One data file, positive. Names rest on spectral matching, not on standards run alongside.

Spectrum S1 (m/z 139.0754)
93.070  100 [C7H9+ (CH2O2 lost)]; 97.065  51 [C6H9O+ (C2H2O lost)]; 139.075  47 [C8H11O2+ (precursor)]; 95.049  29 [C6H7O+ (C2H4O lost)]; 111.080  18 [C7H11O+ (CO lost)]; 91.054  16 [C7H7+ (CH4O2 lost)]; 95.086  15 [C7H11+ (CO2 lost)]; 121.101  15; 83.049  14 [C5H7O+ (C3H4O lost)]; 69.070  13 [C5H9+ (C3H2O2 lost)]; 121.065  13 [C8H9O+ (H2O lost)]; 79.054  11 [C6H7+ (C2H4O2 lost)]; 121.028  11; 67.055  9 [C5H7+ (C3H4O2 lost)]; 55.055  9 [C4H7+ (C4H4O2 lost)]; 81.070  8 [C6H9+ (C2H2O2 lost)]; 69.034  6 [C4H5O+ (C4H6O lost)]; 111.044  4 [C6H7O2+ (C2H4 lost)]; 55.018  4; 56.965  4; 57.034  3; 59.050  3; 53.039  3; 115.970  2; 105.045  2; 109.065  2; 65.039  2; 105.070  2
Call: C8H11O2+; most likely C8H10O2 as [M+H]+. No structure assigned. It comes off at 86 s.

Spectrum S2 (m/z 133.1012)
105.070  100 [C8H9+ (C2H4 lost)]; 133.101  75; 91.054  13 [C7H7+ (C3H6 lost)]; 93.070  5 [C7H9+ (C3H4 lost)]; 131.086  5; 79.054  3
Call: The ion is C10H13+. It comes off at 87 s.

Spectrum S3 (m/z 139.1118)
93.070  100 [C7H9+ (C2H6O lost)]; 83.049  63 [C5H7O+ (C4H8 lost)]; 139.112  61 [C9H15O+ (precursor)]; 97.065  58 [C6H9O+ (C3H6 lost)]; 95.049  22 [C6H7O+ (C3H8 lost)]; 121.101  17; 69.070  16 [C5H9+ (C4H6O lost)]; 111.081  16 [C7H11O+ (C2H4 lost)]; 91.054  15 [C7H7+ (C2H8O lost)]; 95.086  14 [C7H11+ (C2H4O lost)]; 121.065  14; 79.054  10 [C6H7+ (C3H8O lost)]; 67.055  8 [C5H7+ (C4H8O lost)]; 55.055  8 [C4H7+ (C5H8O lost)]; 121.029  7; 81.070  7 [C6H9+ (C3H6O lost)]; 69.034  7 [C4H5O+ (C5H10 lost)]; 56.965  5; 111.044  5; 55.018  4 [C3H3O+ (C6H12 lost)]; 59.050  4 [C3H7O+ (C6H8 lost)]; 83.086  3; 109.065  2; 105.045  2
Call: The ion is C9H15O+. It comes off at 89 s.

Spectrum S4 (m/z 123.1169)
81.070  100 [C6H9+ (C3H6 lost)]; 123.117  54; 95.086  42 [C7H11+ (C2H4 lost)]; 67.055  32 [C5H7+ (C4H8 lost)]; 79.054  12 [C6H7+ (C3H8 lost)]; 95.049  10; 57.070  6 [C4H9+ (C5H6 lost)]; 93.070  6 [C7H9+ (C2H6 lost)]; 55.055  5 [C4H7+ (C5H8 lost)]; 108.057  5; 105.070  4; 81.034  3; 69.070  3
Call: The ion is C9H15+. It comes off at 89 s.

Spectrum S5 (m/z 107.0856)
91.054  100 [C7H7+ (CH4 lost)]; 107.086  91 [C8H11+ (precursor)]; 79.054  52 [C6H7+ (C2H4 lost)]; 105.070  38; 65.039  9 [C5H5+ (C3H6 lost)]; 95.049  6; 67.055  4; 97.008  4; 92.062  3
Call: The ion is C8H11+. It comes off at 89 s.

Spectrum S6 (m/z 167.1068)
107.086  100 [C8H11+ (C2H4O2 lost)]; 121.101  97; 167.107  84 [C10H15O2+ (precursor)]; 93.070  72 [C7H9+ (C3H6O2 lost)]; 149.096  54 [C10H13O+ (H2O lost)]; 109.065  32 [C7H9O+ (C3H6O lost)]; 81.070  29 [C6H9+ (C4H6O2 lost)]; 125.096  28 [C8H13O+ (C2H2O lost)]; 79.054  26 [C6H7+ (C4H8O2 lost)]; 121.065  25 [C8H9O+ (C2H6O lost)]; 97.065  24 [C6H9O+ (C4H6O lost)]; 83.049  19 [C5H7O+ (C5H8O lost)]; 123.080  18 [C8H11O+ (C2H4O lost)]; 95.086  18 [C7H11+ (C3H4O2 lost)]; 105.070  16 [C8H9+ (C2H6O2 lost)]; 91.054  15 [C7H7+ (C3H8O2 lost)]; 139.112  14 [C9H15O+ (CO lost)]; 125.060  13 [C7H9O2+ (C3H6 lost)]; 121.028  13; 149.060  11; 69.070  11 [C5H9+ (C5H6O2 lost)]; 131.086  10; 139.075  10 [C8H11O2+ (C2H4 lost)]; 107.049  9 [C7H7O+ (C3H8O lost)]; 95.049  9 [C6H7O+ (C4H8O lost)]; 69.034  8 [C4H5O+ (C6H10O lost)]; 67.055  7 [C5H7+]; 111.044  6 [C6H7O2+ (C4H8 lost)]; 111.080  6 [C7H11O+ (C3H4O lost)]; 123.117  5; 55.055  5 [C4H7+]; 137.096  4 [C9H13O+ (CH2O lost)]; 109.101  4 [C8H13+ (C2H2O2 lost)]; 71.049  4 [C4H7O+ (C6H8O lost)]; 119.085  4; 149.023  3
Call: The ion is C10H15O2+. It comes off at 90 s.

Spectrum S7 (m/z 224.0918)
106.050  100 [C3H8NO3+]; 91.054  81 [C7H7+]; 60.045  42 [C2H6NO+]; 88.039  36 [C3H6NO2+]; 206.081  5 [C11H12NO3+ (H2O lost)]; 224.093  3 [C11H14NO4+ (precursor)]; 160.076  3; 178.086  2
Call: C11H14NO4+; most likely C11H13NO4 as [M+H]+. No structure assigned. Likely class: Carboxylic acids and derivatives. It comes off at 92 s.
Structure candidates for C11H13NO4 [M+H]+, most likely first: phenylacetylserine, O=C(Cc1ccccc1)NC(CO)C(=O)O 0.23; none of these 0.77

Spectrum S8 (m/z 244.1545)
85.029  100 [C4H5O2+]; 185.081  33 [C9H13O4+ (C3H9N lost)]; 244.155  28 [C12H22NO4+ (precursor)]; 83.049  25 [C5H7O+]; 101.060  9 [C5H9O2+]; 60.081  4 [C3H10N+]; 208.105  3; 91.054  3; 198.113  2
Call: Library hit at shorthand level: CAR 5:1 | C12H22NO4 | [M]+. Compound class: acylcarnitine. It comes off at 93 s.

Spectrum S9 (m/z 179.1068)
179.106  100 [C11H15O2+ (precursor)]; 133.101  88; 119.085  71 [C9H11+ (C2H4O2 lost)]; 105.070  66 [C8H9+ (C3H6O2 lost)]; 161.096  55 [C11H13O+ (H2O lost)]; 107.049  44 [C7H7O+ (C4H8O lost)]; 133.065  41 [C9H9O+ (C2H6O lost)]; 91.054  35 [C7H7+ (C4H8O2 lost)]; 137.096  29 [C9H13O+ (C2H2O lost)]; 151.112  29 [C10H15O+ (CO lost)]; 151.075  27 [C9H11O2+ (C2H4 lost)]; 109.065  27 [C7H9O+ (C4H6O lost)]; 123.080  26 [C8H11O+ (C3H4O lost)]; 60.045  23; 95.049  21 [C6H7O+ (C5H8O lost)]; 95.085  20 [C7H11+ (C4H4O2 lost)]; 81.070  19 [C6H9+ (C5H6O2 lost)]; 107.086  18 [C8H11+ (C3H4O2 lost)]; 93.070  18 [C7H9+ (C4H6O2 lost)]; 109.101  17 [C8H13+ (C3H2O2 lost)]; 137.060  17 [C8H9O2+ (C3H6 lost)]; 135.080  16 [C9H11O+ (C2H4O lost)]; 161.060  15; 79.054  15 [C6H7+]; 121.065  12 [C8H9O+ (C3H6O lost)]; 55.018  11 [C3H3O+]; 67.055  10 [C5H7+]; 143.085  10 [C11H11+ (2 H2O lost)]; 71.049  9 [C4H7O+]; 119.049  8 [C8H7O+ (C3H8O lost)]; 92.058  8; 123.044  8 [C7H7O2+ (C4H8 lost)]; 161.132  8; 69.034  8 [C4H5O+]; 121.101  6; 83.049  6 [C5H7O+ (C6H8O lost)]
Call: The ion is C11H15O2+. It comes off at 95 s.

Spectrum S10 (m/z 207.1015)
207.101  100 [C12H15O3+ (precursor)]; 147.081  52 [C10H11O+ (C2H4O2 lost)]; 91.054  51 [C7H7+]; 161.096  42 [C11H13O+ (CH2O2 lost)]; 151.075  33 [C9H11O2+ (C3H4O lost)]; 119.086  29 [C9H11+ (C3H4O3 lost)]; 161.079  27; 189.091  24 [C12H13O2+ (H2O lost)]; 105.070  20 [C8H9+]; 133.101  19; 149.096  19 [C10H13O+ (C2H2O2 lost)]; 165.091  18 [C10H13O2+ (C2H2O lost)]; 179.107  16 [C11H15O2+ (CO lost)]; 143.086  15 [C11H11+ (CH2O2 + H2O lost)]; 92.058  14; 147.117  13; 189.127  12; 107.086  12 [C8H11+]; 123.080  11 [C8H11O+ (C4H4O2 lost)]; 133.085  11; 123.044  11 [C7H7O2+ (C5H8O lost)]; 60.045  11; 137.096  10 [C9H13O+ (C3H2O2 lost)]; 161.132  10; 57.034  9 [C3H5O+]; 163.112  9 [C11H15O+ (CO2 lost)]; 93.070  8 [C7H9+]; 121.101  7; 117.070  7 [C9H9+ (C3H6O3 lost)]; 133.065  7 [C9H9O+ (C3H6O2 lost)]; 109.065  7 [C7H9O+ (C5H6O2 lost)]; 107.049  7 [C7H7O+]; 79.055  7 [C6H7+]; 71.049  6 [C4H7O+]; 165.127  6; 83.050  6 [C5H7O+]
Call: The ion is C12H15O3+. It comes off at 98 s.

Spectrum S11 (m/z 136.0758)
91.054  100 [C7H7+ (CH3NO lost)]; 136.076  24 [C8H10NO+ (precursor)]; 108.089  4; 119.049  4
Call: The ion is C8H10NO+. Likely class: Benzene and substituted derivatives. It comes off at 99 s.

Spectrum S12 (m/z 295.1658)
136.076  100 [C8H10NO+]; 120.081  14 [C8H10N+]; 86.097  12 [C5H12N+]; 295.165  9 [C15H23N2O4+ (precursor)]; 119.049  7 [C8H7O+]; 249.123  6; 91.054  4 [C7H7+]; 121.065  3 [C8H9O+]; 249.160  3 [C14H21N2O2+ (CH2O2 lost)]; 132.102  2 [C6H14NO2+]
Call: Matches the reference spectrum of H-Tyr-Leu-OH. Formula C15H22N2O4, ion [M+H]+, structure CC(C)CC(NC(=O)C(N)Cc1ccc(O)cc1)C(=O)O. The isomer H-Tyr-Ile-OH (CCC(C)C(NC(=O)C(N)Cc1ccc(O)cc1)C(=O)O) fits about as well. Compound class: Organic acids and derivatives > Carboxylic acids and derivatives. It comes off at 102 s.

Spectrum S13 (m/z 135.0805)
135.080  100 [C9H11O+ (precursor)]; 107.086  66 [C8H11+ (CO lost)]; 79.054  30 [C6H7+ (C3H4O lost)]; 93.070  28 [C7H9+ (C2H2O lost)]; 91.054  23 [C7H7+ (C2H4O lost)]; 117.070  14 [C9H9+ (H2O lost)]; 107.049  13 [C7H7O+ (C2H4 lost)]; 105.070  12 [C8H9+ (CH2O lost)]; 115.054  7; 109.065  6 [C7H9O+ (C2H2 lost)]; 119.086  5; 95.049  4 [C6H7O+ (C3H4 lost)]; 55.018  4 [C3H3O+ (C6H8 lost)]; 119.060  2; 55.055  2; 67.055  2; 53.039  2; 65.039  2; 120.093  1; 81.070  1
Call: The ion is C9H11O+. It comes off at 103 s.

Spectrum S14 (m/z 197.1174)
137.096  100 [C9H13O+ (C2H4O2 lost)]; 105.070  60 [C8H9+ (C3H8O3 lost)]; 151.075  49 [C9H11O2+ (C2H6O lost)]; 197.117  43 [C11H17O3+ (precursor)]; 179.107  42 [C11H15O2+ (H2O lost)]; 123.081  36 [C8H11O+ (C3H6O2 lost)]; 151.112  35 [C10H15O+ (CH2O2 lost)]; 109.065  31 [C7H9O+ (C4H8O2 lost)]; 95.086  30 [C7H11+]; 109.101  28 [C8H13+ (C3H4O3 lost)]; 133.065  26 [C9H9O+ (C2H8O2 lost)]; 107.086  24 [C8H11+ (C3H6O3 lost)]; 119.085  24 [C9H11+ (C2H6O3 lost)]; 137.060  22 [C8H9O2+ (C3H8O lost)]; 95.049  20 [C6H7O+]; 133.101  19; 161.096  17 [C11H13O+ (2 H2O lost)]; 91.054  16 [C7H7+]; 81.070  16 [C6H9+]; 179.071  15; 93.070  14 [C7H9+]; 135.080  12 [C9H11O+ (C2H6O2 lost)]; 99.044  11 [C5H7O2+ (C6H10O lost)]; 79.054  11 [C6H7+]; 155.070  11 [C8H11O3+ (C3H6 lost)]; 123.117  10; 140.034  10; 83.049  9 [C5H7O+]; 125.060  8 [C7H9O2+ (C4H8O lost)]; 67.055  8 [C5H7+]; 71.049  8 [C4H7O+]; 111.080  8 [C7H11O+ (C4H6O2 lost)]; 151.050  8; 113.060  7 [C6H9O2+ (C5H8O lost)]; 97.065  7 [C6H9O+]; 169.101  6
Call: The ion is C11H17O3+. It comes off at 105 s.

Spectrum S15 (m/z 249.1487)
249.148  100 [C15H21O3+ (precursor)]; 231.138  37 [C15H19O2+ (H2O lost)]; 161.096  30 [C11H13O+ (C4H8O2 lost)]; 203.143  23 [C14H19O+ (CH2O2 lost)]; 189.128  22 [C13H17O+ (C2H4O2 lost)]; 188.070  19; 145.101  19; 219.138  19 [C14H19O2+ (CH2O lost)]; 147.080  18 [C10H11O+]; 135.080  18 [C9H11O+]; 119.086  18 [C9H11+]; 173.096  17 [C12H13O+ (C3H8O2 lost)]; 213.127  16 [C15H17O+ (2 H2O lost)]; 105.070  16 [C8H9+]; 143.086  15 [C11H11+]; 189.091  15 [C12H13O2+ (C3H8O lost)]; 185.132  15 [C14H17+ (CH2O2 + H2O lost)]; 149.096  15 [C10H13O+]; 165.091  13 [C10H13O2+ (C5H8O lost)]; 191.106  13 [C12H15O2+ (C3H6O lost)]; 93.070  13 [C7H9+]; 203.106  12 [C13H15O2+ (C2H6O lost)]; 147.117  11; 133.101  11; 120.081  11; 130.050  11; 95.086  11 [C7H11+]; 131.086  11; 109.065  11 [C7H9O+]; 159.117  10; 95.049  10 [C6H7O+]; 157.101  10 [C12H13+ (C3H8O3 lost)]; 171.117  10 [C13H15+ (C2H6O3 lost)]; 175.112  10 [C12H15O+ (C3H6O2 lost)]; 123.080  10 [C8H11O+]; 107.086  10 [C8H11+]
Call: Formula only (level 4): ion C15H21O3+; adduct uncertain. It comes off at 105 s.

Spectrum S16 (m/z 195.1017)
149.096  100 [C10H13O+ (CH2O2 lost)]; 195.101  88 [C11H15O3+ (precursor)]; 135.080  56 [C9H11O+ (C2H4O2 lost)]; 107.086  48 [C8H11+ (C3H4O3 lost)]; 177.091  39 [C11H13O2+ (H2O lost)]; 121.101  33; 93.070  29 [C7H9+]; 131.085  21; 105.070  15 [C8H9+ (C3H6O3 lost)]; 121.065  15 [C8H9O+ (C3H6O2 lost)]; 136.047  15; 153.055  14 [C8H9O3+ (C3H6 lost)]; 95.049  14 [C6H7O+]; 81.070  12 [C6H9+]; 135.044  11 [C8H7O2+ (C3H8O lost)]; 107.049  11 [C7H7O+ (C4H8O2 lost)]; 91.054  11 [C7H7+]; 123.080  11 [C8H11O+ (C3H4O2 lost)]; 79.054  10 [C6H7+]; 153.091  10 [C9H13O2+ (C2H2O lost)]; 119.086  10 [C9H11+ (C2H4O3 lost)]; 149.059  10 [C9H9O2+ (C2H6O lost)]; 137.060  9 [C8H9O2+ (C3H6O lost)]; 109.065  9 [C7H9O+ (C4H6O2 lost)]; 135.117  9; 111.080  8 [C7H11O+ (C4H4O2 lost)]; 95.085  7 [C7H11+]; 159.080  7 [C11H11O+ (2 H2O lost)]; 97.065  6 [C6H9O+ (C5H6O2 lost)]; 167.106  6 [C10H15O2+ (CO lost)]; 139.075  6 [C8H11O2+ (C3H4O lost)]; 67.055  6 [C5H7+]; 83.049  6 [C5H7O+]; 69.034  6 [C4H5O+]; 71.050  5 [C4H7O+]; 99.044  5 [C5H7O2+ (C6H8O lost)]
Call: The ion is C11H15O3+. It comes off at 109 s.

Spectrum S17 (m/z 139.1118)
139.112  100 [C9H15O+ (precursor)]; 93.070  64 [C7H9+ (C2H6O lost)]; 121.101  60; 97.065  52 [C6H9O+ (C3H6 lost)]; 95.086  37 [C7H11+ (C2H4O lost)]; 69.070  37 [C5H9+ (C4H6O lost)]; 81.070  35 [C6H9+ (C3H6O lost)]; 69.034  21 [C4H5O+ (C5H10 lost)]; 83.049  19 [C5H7O+ (C4H8 lost)]; 111.080  17 [C7H11O+ (C2H4 lost)]; 79.054  15 [C6H7+ (C3H8O lost)]; 95.049  15 [C6H7O+ (C3H8 lost)]; 55.055  13 [C4H7+ (C5H8O lost)]; 59.050  10 [C3H7O+ (C6H8 lost)]; 67.055  9 [C5H7+ (C4H8O lost)]; 91.054  8 [C7H7+ (C2H8O lost)]; 121.065  8; 105.070  8 [C8H9+ (CH6O lost)]; 56.965  6; 111.044  6; 57.034  6 [C3H5O+ (C6H10 lost)]; 55.018  5 [C3H3O+ (C6H12 lost)]; 121.028  4; 97.101  4 [C7H13+ (C2H2O lost)]; 71.050  4 [C4H7O+ (C5H8 lost)]; 97.028  3; 123.080  3 [C8H11O+ (CH4 lost)]; 83.086  3 [C6H11+ (C3H4O lost)]; 109.101  2; 57.070  2; 130.046  2; 115.970  2; 103.054  2; 121.040  2; 119.085  2; 109.065  2
Call: The ion is C9H15O+. It comes off at 112 s.

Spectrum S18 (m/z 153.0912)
81.070  100 [C6H9+ (C3H4O2 lost)]; 93.070  59 [C7H9+ (C2H4O2 lost)]; 107.086  57 [C8H11+ (CH2O2 lost)]; 71.049  50 [C4H7O+ (C5H6O lost)]; 135.117  49; 73.065  29 [C4H9O+ (C5H4O lost)]; 79.054  20 [C6H7+ (C3H6O2 lost)]; 111.080  14 [C7H11O+ (C2H2O lost)]; 97.065  13 [C6H9O+ (C3H4O lost)]; 69.070  12 [C5H9+ (C4H4O2 lost)]; 109.101  12 [C8H13+ (CO2 lost)]; 95.086  11 [C7H11+ (C2H2O2 lost)]; 59.050  11 [C3H7O+ (C6H6O lost)]; 55.055  10 [C4H7+ (C5H6O2 lost)]; 153.091  8 [C9H13O2+ (precursor)]; 83.049  6 [C5H7O+ (C4H6O lost)]; 91.054  6 [C7H7+ (C2H6O2 lost)]; 67.055  6 [C5H7+ (C4H6O2 lost)]; 95.049  4; 107.049  3; 109.065  3; 135.081  3; 125.096  3; 57.034  3; 83.085  3; 57.070  2; 69.034  2; 119.085  2; 53.003  2
Call: C9H13O2+; most likely C9H12O2 as [M+H]+. No structure assigned. It comes off at 112 s.

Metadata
Source given for the study: environmental samples
MS platform: Q Exactive
Study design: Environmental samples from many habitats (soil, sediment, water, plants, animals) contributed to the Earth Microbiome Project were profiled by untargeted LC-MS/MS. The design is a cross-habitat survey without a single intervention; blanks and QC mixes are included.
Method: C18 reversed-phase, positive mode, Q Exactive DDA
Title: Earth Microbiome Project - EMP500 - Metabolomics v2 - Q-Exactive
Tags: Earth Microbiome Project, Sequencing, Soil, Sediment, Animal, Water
